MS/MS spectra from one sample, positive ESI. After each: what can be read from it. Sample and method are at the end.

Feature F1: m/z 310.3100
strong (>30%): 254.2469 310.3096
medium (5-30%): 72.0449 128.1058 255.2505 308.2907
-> Likely formula C20H39NO ([M+H]+, ion C20H40NO+). tR 9.1 min.
Annotated peaks: 72.0449 C3H6NO+; 128.1058 C7H14NO+; 254.2469 C16H32NO+ (C4H8 lost); 310.3096 C20H40NO+ (precursor)

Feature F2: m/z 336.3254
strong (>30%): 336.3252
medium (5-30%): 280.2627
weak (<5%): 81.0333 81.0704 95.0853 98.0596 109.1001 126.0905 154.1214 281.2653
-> [M+H]+ of FA 18:2 amide of isobutylamine, C22H41NO. tR 9.5 min.
Annotated peaks: 81.0333 C5H5O+; 81.0704 C6H9+; 95.0853 C7H11+; 98.0596 C5H8NO+; 109.1001 C8H13+; 126.0905 C7H12NO+; 154.1214 C9H16NO+; 280.2627 C18H34NO+ (C4H8 lost); 336.3252 C22H42NO+ (precursor)

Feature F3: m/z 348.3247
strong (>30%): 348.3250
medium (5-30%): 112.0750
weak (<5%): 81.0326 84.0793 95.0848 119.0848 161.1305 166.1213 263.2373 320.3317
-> Ion formula C23H42NO+; adduct and structure open. tR 9.9 min.
Annotated peaks: 81.0326 C5H5O+; 84.0793 C5H10N+; 95.0848 C7H11+; 112.0750 C6H10NO+; 119.0848 C9H11+; 161.1305 C12H17+; 166.1213 C10H16NO+; 263.2373 C18H31O+ (C5H11N lost); 320.3317 C22H42N+ (CO lost); 348.3250 C23H42NO+ (precursor)

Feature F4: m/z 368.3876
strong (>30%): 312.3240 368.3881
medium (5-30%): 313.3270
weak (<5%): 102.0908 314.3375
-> Ion formula C24H50NO+; adduct and structure open. tR 10.4 min.
Candidates for C24H49NO [M+H]+, with the chance of each: 8% N-butylicosanamide, CCCCCCCCCCCCCCCCCCCC(=O)NCCCC; 4% N-tert-butylicosanamide, CCCCCCCCCCCCCCCCCCCC(=O)NC(C)(C)C; 88% not listed
Annotated peaks: 102.0908 C5H12NO+; 312.3240 C20H42NO+ (C4H8 lost); 314.3375 C20H44NO+ (C4H6 lost); 368.3881 C24H50NO+ (precursor)

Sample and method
Source given for the study: food metagenome
Acquired on: maXis
Preparation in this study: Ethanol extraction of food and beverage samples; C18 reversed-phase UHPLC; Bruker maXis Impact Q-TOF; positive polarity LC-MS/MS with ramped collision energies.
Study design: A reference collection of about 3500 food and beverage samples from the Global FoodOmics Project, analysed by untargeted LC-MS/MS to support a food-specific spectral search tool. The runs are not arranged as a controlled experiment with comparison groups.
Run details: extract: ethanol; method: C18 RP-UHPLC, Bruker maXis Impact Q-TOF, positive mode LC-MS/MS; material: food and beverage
Study: Global Foodomics dataset 3500
